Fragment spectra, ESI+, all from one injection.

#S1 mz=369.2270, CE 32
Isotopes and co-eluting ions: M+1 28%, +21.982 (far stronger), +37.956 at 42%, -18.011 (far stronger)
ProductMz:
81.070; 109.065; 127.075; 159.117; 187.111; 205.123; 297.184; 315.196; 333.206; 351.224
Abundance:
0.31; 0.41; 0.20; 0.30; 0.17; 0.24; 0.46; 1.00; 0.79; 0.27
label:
C6H9+; C7H9O+; C7H11O2+; C12H15+; C13H15O+; C13H17O2+; C20H25O2+; C20H27O3+; C20H29O4+; -
ID: Ion C20H33O6+, likely [M+H]+ of C20H32O6; structure open. (p = 0.79). RT = 9.3 min

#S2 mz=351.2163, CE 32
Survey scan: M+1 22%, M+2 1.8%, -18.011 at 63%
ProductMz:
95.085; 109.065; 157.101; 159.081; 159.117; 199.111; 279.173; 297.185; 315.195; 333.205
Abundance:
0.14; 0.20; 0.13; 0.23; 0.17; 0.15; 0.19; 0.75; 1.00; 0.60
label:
C7H11+; C7H9O+; C12H13+; C11H11O+; C12H15+; -; -; C20H25O2+; C20H27O3+; C20H29O4+
ID: Ion C20H31O5+, likely [M+H]+ of C20H30O5; structure open. (p = 0.74). RT = 9.4 min

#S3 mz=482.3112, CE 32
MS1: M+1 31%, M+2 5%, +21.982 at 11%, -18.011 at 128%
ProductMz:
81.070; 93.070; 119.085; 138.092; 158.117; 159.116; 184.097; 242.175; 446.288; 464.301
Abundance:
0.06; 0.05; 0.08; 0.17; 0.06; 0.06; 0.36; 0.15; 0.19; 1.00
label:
C6H9+; C7H9+; C9H11+; C8H12NO+; C8H16NO2+; C12H15+; C9H14NO3+; C13H24NO3+; -; C26H42NO6+
ID: Ion formula C26H44NO7+; adduct and structure open. (p = 0.99). RT = 9.4 min

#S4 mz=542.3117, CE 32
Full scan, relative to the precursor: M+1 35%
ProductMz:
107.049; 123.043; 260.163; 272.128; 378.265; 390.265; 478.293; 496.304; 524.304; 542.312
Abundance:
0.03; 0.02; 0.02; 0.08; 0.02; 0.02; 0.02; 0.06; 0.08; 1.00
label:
C7H7O+; -; -; C16H18NO3+; C22H36NO4+; C23H36NO4+; C27H42O7+•; C30H42NO5+; -; C31H44NO7+ precursor
ID: Ion C31H44NO7+, likely [M+H]+ of C31H43NO7; structure open. (p = 0.90). RT = 9.4 min

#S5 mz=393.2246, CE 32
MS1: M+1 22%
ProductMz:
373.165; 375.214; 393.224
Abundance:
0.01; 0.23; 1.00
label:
-; C20H32NaO5+; C20H34NaO6+ precursor
ID: Ion formula C20H34NaO6+; adduct and structure open. (p = 0.92). RT = 9.4 min.
Ranked candidates for C20H34O6 [M+Na]+: 0.36 6-keto-PGF1a, CCCCCC(O)C=CC1C(O)CC(O)C1CC(=O)CCCCC(=O)O | 0.05 grayanotoxin III, CC1(O)CC23CC(O)C4(O)C(CC(O)C4(C)C)C(C)(O)C2CCC1C3O | 0.04 CC1(O)CC23CC1CCC2C(C)(O)C1CC(O)C(C)(C)C1(O)C(O)C3O | 0.55 none of these

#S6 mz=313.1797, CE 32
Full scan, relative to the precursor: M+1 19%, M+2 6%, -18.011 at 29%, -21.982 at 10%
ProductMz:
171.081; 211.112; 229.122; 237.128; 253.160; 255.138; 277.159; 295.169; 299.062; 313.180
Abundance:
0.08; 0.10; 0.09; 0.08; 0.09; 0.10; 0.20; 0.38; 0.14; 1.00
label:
C12H11O+; C15H15O+; C15H17O2+; C17H17O+; -; C17H19O2+; C20H21O+; C20H23O2+; -; C20H25O3+ precursor
ID: Ion formula C20H25O3+; adduct and structure open. (p = 0.99). RT = 9.5 min

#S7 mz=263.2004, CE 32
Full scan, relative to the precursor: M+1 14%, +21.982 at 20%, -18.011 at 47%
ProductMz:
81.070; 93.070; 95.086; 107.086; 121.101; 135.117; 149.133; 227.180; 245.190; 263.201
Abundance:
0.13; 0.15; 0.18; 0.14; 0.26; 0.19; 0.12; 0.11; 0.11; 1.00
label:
C6H9+; C7H9+; C7H11+; C8H11+; C9H13+; C10H15+; C11H17+; C17H23+; C17H25O+; C17H27O2+ precursor
ID: Level 3: related to FA 18:4, with -CH2 (-14.0157 Da). Formula C17H26O2, [M+H]+. Reads as one CH2 fewer (demethylated form or lower homolog). The link is tentative. RT = 9.5 min

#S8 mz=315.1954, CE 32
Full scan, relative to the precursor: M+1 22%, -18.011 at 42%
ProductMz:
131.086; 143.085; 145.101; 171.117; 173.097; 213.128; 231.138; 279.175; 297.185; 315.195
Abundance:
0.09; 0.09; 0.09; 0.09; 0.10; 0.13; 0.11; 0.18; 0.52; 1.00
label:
C10H11+; C11H11+; C11H13+; C13H15+; -; C15H17O+; -; C20H23O+; C20H25O2+; C20H27O3+ precursor
ID: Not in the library, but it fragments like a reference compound (CCCCC=CC=CC1=C(C=CCCCCC(=O)O)CCC1=O) offset by -2.0157 = -H2. That gives C20H26O3 ([M+H]+). The link is tentative. RT = 9.5 min

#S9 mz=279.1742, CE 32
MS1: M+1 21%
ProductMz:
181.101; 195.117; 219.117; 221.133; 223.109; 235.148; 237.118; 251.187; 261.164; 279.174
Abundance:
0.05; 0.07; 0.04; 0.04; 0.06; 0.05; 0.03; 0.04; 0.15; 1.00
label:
C14H13+; C15H15+; C17H15+; C17H17+; -; C18H19+; -; -; C20H21+; C20H23O+ precursor
ID: Ion formula C20H23O+; adduct and structure open. (p = 0.97) Possibly an in-source product of S8. RT = 9.5 min

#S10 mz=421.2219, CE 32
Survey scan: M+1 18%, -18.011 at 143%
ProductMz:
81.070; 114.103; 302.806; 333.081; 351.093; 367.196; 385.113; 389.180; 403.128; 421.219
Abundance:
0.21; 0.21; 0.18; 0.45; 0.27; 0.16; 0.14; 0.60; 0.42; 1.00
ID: No confident match or formula. RT = 9.6 min

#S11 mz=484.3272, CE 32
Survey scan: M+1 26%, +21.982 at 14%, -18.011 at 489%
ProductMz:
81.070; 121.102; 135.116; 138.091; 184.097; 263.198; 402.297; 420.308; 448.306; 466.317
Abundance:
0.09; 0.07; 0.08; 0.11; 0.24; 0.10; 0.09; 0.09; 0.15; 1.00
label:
C6H9+; C9H13+; C10H15+; C8H12NO+; C9H14NO3+; -; -; -; C26H42NO5+; C26H44NO6+
ID: Ion C26H46NO7+, likely [M+H]+ of C26H45NO7; structure open. (p = 0.96). RT = 9.7 min

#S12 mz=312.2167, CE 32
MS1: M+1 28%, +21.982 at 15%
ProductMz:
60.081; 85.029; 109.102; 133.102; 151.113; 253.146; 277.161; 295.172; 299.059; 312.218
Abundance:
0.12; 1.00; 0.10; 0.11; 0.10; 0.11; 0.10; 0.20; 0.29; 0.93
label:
C3H10N+; C4H5O2+; C8H13+; C10H13+; -; -; -; -; -; C17H30NO4+ precursor
ID: Ion formula C17H30NO4+; adduct and structure open. (p = 0.98). RT = 9.7 min

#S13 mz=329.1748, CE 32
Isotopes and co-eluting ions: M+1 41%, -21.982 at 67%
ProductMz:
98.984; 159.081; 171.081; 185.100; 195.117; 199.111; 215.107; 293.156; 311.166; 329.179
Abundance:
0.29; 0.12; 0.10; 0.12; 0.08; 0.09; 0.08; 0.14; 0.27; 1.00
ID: Not annotated. RT = 9.7 min

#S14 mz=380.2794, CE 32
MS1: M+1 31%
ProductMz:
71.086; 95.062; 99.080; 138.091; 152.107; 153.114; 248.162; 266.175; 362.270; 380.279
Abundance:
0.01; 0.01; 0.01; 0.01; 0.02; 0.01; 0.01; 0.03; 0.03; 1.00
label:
C5H11+; -; C6H11O+; C8H12NO+; C9H14NO+; -; -; C15H24NO3+; C22H36NO3+; C22H38NO4+ precursor
ID: Ion formula C22H38NO4+; adduct and structure open. (p = 0.99). RT = 9.7 min

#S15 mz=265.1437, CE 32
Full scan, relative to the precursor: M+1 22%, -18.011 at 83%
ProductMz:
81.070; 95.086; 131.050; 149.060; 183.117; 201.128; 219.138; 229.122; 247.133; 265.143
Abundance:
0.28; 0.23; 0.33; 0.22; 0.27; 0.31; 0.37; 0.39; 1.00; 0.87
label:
C6H9+; C7H11+; C9H7O+; C9H9O2+; C14H15+; C14H17O+; C14H19O2+; C15H17O2+; C15H19O3+; C15H21O4+ precursor
ID: Ion formula C15H21O4+; adduct and structure open. (p = 0.99). RT = 9.8 min

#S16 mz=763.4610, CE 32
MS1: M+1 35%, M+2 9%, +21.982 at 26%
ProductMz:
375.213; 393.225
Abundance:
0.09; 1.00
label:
-; C20H34NaO6+
ID: Ion formula C40H68NaO12+; adduct and structure open. (p = 0.94). RT = 9.8 min

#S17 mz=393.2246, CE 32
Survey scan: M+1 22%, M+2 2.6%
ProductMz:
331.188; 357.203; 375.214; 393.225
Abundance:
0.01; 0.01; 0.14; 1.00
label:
C18H28NaO4+; -; C20H32NaO5+; C20H34NaO6+ precursor
ID: Ion formula C20H34NaO6+; adduct and structure open. (p = 0.92). RT = 9.8 min.
Ranked candidates for C20H34O6 [M+Na]+: 0.31 6-keto-PGF1a, CCCCCC(O)C=CC1C(O)CC(O)C1CC(=O)CCCCC(=O)O | 0.06 CC1(O)CC23CC1CCC2C(C)(O)C1CC(O)C(C)(C)C1(O)C(O)C3O | 0.05 grayanotoxin III, CC1(O)CC23CC(O)C4(O)C(CC(O)C4(C)C)C(C)(O)C2CCC1C3O | 0.58 none of these

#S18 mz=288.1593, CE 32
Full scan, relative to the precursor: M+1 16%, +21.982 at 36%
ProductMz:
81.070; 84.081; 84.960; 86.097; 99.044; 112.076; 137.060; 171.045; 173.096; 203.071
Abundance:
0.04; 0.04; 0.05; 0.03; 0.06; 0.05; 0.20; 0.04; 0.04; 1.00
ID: No confident match or formula. RT = 9.8 min

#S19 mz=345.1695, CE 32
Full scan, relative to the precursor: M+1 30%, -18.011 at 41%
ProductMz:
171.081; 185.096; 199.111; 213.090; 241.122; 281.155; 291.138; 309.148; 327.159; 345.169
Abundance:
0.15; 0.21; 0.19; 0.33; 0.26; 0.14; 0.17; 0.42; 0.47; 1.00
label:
C12H11O+; C13H13O+; C14H15O+; C14H13O2+; C16H17O2+; -; C20H19O2+; C20H21O3+; C20H23O4+; C20H25O5+ precursor
ID: Ion formula C20H25O5+; adduct and structure open. (p = 1.00). RT = 9.9 min

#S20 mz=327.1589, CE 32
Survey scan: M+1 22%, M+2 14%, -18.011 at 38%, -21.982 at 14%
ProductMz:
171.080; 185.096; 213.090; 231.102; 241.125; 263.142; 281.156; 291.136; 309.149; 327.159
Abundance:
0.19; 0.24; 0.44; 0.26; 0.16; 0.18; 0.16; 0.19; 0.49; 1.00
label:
C12H11O+; C13H13O+; C14H13O2+; C14H15O3+; -; -; -; -; C20H21O3+; C20H23O4+ precursor
ID: Ion formula C20H23O4+; adduct and structure open. (p = 1.00). RT = 9.9 min

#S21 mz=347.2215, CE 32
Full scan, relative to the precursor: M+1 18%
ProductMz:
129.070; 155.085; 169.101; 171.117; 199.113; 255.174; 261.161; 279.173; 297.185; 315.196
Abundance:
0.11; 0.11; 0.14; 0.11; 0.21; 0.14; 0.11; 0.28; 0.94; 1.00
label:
C10H9+; C12H11+; C13H13+; C13H15+; C14H15O+; C18H23O+; -; -; C20H25O2+; C20H27O3+
ID: Ion formula C21H31O4+; adduct and structure open. (p = 1.00). RT = 9.9 min

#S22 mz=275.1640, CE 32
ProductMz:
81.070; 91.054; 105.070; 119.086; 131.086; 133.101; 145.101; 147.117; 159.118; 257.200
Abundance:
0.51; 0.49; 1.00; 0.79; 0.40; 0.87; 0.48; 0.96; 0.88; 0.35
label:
C6H9+; C7H7+; C8H9+; C9H11+; C10H11+; C10H13+; C11H13+; C11H15+; C12H15+; -
ID: Ion formula C17H23O3+; adduct and structure open. (p = 0.99). RT = 10.0 min

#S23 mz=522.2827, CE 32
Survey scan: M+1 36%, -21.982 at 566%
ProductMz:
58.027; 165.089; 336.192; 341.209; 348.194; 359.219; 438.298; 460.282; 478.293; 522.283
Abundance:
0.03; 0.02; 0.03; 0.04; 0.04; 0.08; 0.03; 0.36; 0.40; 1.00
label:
-; C8H14NaO2+; -; C20H30NaO3+; C21H27NNaO2+; C20H32NaO4+; C26H41NNaO3+; C28H39NNaO3+; C28H41NNaO4+; C29H41NNaO6+ precursor
ID: Ion C29H41NNaO6+, likely [M+Na]+ of C29H41NO6; structure open. (p = 0.91). RT = 10.0 min

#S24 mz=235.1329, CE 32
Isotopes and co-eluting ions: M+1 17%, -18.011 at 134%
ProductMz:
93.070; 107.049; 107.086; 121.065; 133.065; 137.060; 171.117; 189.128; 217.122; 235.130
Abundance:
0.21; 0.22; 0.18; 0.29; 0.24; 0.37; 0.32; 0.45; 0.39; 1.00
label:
C7H9+; C7H7O+; C8H11+; C8H9O+; C9H9O+; C8H9O2+; C13H15+; C13H17O+; C14H17O2+; -
ID: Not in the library, but it fragments like parthenolide (C=C1C(=O)OC2C1CCC(C)=CCCC1(C)OC21) offset by -14.0157 = -CH2. So [M+H]+ of C14H18O3. Treat the relationship as a lead only. RT = 10.0 min

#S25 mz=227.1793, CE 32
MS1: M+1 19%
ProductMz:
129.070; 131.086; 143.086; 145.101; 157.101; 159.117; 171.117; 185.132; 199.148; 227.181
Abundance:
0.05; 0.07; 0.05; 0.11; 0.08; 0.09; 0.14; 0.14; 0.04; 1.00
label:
C10H9+; C10H11+; C11H11+; C11H13+; C12H13+; C12H15+; C13H15+; C14H17+; C15H19+; C17H23+ precursor
ID: Ion formula C17H23+; adduct and structure open. (p = 1.00). RT = 10.0 min

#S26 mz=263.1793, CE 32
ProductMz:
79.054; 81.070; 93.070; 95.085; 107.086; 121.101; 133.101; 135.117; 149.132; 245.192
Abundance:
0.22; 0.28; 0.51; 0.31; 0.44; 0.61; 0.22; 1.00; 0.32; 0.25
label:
C6H7+; C6H9+; C7H9+; C7H11+; C8H11+; C9H13+; C10H13+; C10H15+; C11H17+; -
ID: Ion formula C20H23+; adduct and structure open. Another ion of the same compound would help confirm this. (p = 0.96). RT = 10.0 min

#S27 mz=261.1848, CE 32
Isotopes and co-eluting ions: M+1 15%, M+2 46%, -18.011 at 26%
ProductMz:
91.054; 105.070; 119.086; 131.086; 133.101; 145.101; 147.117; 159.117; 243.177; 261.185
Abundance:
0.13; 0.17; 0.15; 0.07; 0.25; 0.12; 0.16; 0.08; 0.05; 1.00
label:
C7H7+; C8H9+; C9H11+; C10H11+; C10H13+; C11H13+; C11H15+; C12H15+; -; C17H25O2+ precursor
ID: Level 3: related to the [M+H]+ ion of Androsterone, CC12CCC3C(CCC4CC(O)CCC43C)C1CCC2=O, with -C2H6 (-30.0470 Da). Ion C17H25O2+, neutral C17H24O2. The scaffold is a hypothesis. RT = 10.0 min

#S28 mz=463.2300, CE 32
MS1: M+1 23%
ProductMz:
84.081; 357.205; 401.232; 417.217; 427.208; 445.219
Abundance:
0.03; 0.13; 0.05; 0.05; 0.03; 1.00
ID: No annotation. RT = 10.1 min

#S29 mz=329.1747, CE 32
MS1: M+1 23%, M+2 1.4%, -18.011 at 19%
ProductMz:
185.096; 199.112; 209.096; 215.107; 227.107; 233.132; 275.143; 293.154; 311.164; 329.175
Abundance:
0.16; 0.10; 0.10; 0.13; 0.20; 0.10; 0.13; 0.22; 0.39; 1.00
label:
C13H13O+; C14H15O+; C15H13O+; C14H15O2+; C15H15O2+; -; C20H19O+; C20H21O2+; C20H23O3+; C20H25O4+ precursor
ID: Ion formula C20H25O4+; adduct and structure open. (p = 1.00). RT = 10.1 min

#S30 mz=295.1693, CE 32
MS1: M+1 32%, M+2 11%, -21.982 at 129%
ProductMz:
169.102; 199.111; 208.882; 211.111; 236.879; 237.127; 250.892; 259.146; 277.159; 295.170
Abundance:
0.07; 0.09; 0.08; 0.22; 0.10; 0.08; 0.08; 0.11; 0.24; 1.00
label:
C13H13+; C14H15O+; -; C15H15O+; -; C17H17O+; -; -; C20H21O+; C20H23O2+ precursor
ID: Ion formula C20H23O2+; adduct and structure open. (p = 0.99). RT = 10.2 min

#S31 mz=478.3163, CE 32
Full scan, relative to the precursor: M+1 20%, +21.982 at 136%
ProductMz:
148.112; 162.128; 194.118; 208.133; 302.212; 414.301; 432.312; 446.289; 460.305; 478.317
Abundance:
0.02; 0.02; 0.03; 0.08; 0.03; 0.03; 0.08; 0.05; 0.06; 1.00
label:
C10H14N+; C11H16N+; C11H16NO2+; C12H18NO2+; C19H28NO2+; C26H40NO3+; C26H42NO4+; -; C27H42NO5+; C27H44NO6+ precursor
ID: Best ion formula, uncertain: C27H44NO6+. (p = 0.67). RT = 10.3 min

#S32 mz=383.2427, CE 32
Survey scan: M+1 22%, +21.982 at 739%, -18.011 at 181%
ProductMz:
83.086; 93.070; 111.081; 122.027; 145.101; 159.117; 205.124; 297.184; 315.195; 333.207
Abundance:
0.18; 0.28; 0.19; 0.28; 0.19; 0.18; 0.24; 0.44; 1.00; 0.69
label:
C6H11+; C7H9+; C7H11O+; -; C11H13+; C12H15+; -; C20H25O2+; C20H27O3+; C20H29O4+
ID: Best ion formula, uncertain: C21H35O6+. (p = 0.81). RT = 10.3 min

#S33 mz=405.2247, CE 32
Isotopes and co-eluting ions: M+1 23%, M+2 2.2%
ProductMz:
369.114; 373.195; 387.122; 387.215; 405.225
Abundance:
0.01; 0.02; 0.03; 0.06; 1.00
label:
-; -; -; C21H32NaO5+; C21H34NaO6+ precursor
ID: Ion formula C21H34NaO6+; adduct and structure open. (p = 0.93). RT = 10.4 min.
Ranked candidates for C21H34O6 [M+Na]+: 0.08 Eganoprost, COC(=O)CCCC=CCC1C(=O)CC(O)C1C=CC(O)CCCC(C)O | 0.05 CCCCC(OC)C(O)C=CC1C(O)CC(=O)C1CC=CCCCC(=O)O | 0.04 CCC(O)CCC(O)C=CC1C(O)CC(=O)C1CC=CCCCC(=O)OC | 0.83 none of these

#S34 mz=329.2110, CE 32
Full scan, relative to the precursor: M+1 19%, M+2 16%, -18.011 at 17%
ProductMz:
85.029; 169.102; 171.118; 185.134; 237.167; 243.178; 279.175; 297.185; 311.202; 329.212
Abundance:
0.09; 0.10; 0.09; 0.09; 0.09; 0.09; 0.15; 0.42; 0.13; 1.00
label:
C4H5O2+; C13H13+; C13H15+; C14H17+; -; -; C20H23O+; C20H25O2+; -; C21H29O3+ precursor
ID: Ion formula C21H29O3+; adduct and structure open. (p = 1.00). RT = 10.4 min.
Ranked candidates for C21H32O5 [M+H-2H2O]+: 0.14 CCC=CCC(O)C=CC1C(O)CC(=O)C1CC=CCCCC(=O)OC | 0.07 CCC=CC(O)CC=CC1C(O)CC(=O)C1CC=CCCCC(=O)OC | 0.79 none of these

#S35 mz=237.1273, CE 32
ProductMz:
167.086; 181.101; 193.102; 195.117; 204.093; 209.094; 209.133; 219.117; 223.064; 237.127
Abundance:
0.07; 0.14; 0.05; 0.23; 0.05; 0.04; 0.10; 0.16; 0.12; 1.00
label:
C13H11+; C14H13+; C15H13+; C15H15+; C16H12+•; -; C16H17+; C17H15+; -; C17H17O+ precursor
ID: Ion formula C17H17O+; adduct and structure open. (p = 0.93). RT = 10.4 min

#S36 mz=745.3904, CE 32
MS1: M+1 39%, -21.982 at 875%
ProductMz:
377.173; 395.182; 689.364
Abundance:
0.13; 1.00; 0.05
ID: No confident match or formula. RT = 10.4 min

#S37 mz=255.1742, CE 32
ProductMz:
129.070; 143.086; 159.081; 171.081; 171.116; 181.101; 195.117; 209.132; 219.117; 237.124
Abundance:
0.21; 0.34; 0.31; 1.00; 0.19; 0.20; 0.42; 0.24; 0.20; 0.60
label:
C10H9+; C11H11+; C11H11O+; C12H11O+; C13H15+; C14H13+; C15H15+; C16H17+; -; -
ID: Ion formula C18H23O+; adduct and structure open. Another ion of the same compound would help confirm this. (p = 0.92). RT = 10.4 min

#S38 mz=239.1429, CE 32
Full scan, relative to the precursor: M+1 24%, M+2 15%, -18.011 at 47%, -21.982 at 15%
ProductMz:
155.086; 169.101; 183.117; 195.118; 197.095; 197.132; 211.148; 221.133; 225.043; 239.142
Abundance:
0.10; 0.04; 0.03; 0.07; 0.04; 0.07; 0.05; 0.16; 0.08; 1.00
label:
C12H11+; C13H13+; C14H15+; C15H15+; -; C15H17+; C16H19+; C17H17+; -; C17H19O+ precursor
ID: Ion formula C17H19O+; adduct and structure open. (p = 0.99). RT = 10.4 min

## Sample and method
Organism: Homo sapiens
Instrument: Thermo Q Exactive HF-X Orbitrap
Material: seminal plasma
Birth outcome: Not-live birth
Clinical group: normal semen quality
Run details: seminal quality: NSQ
Study: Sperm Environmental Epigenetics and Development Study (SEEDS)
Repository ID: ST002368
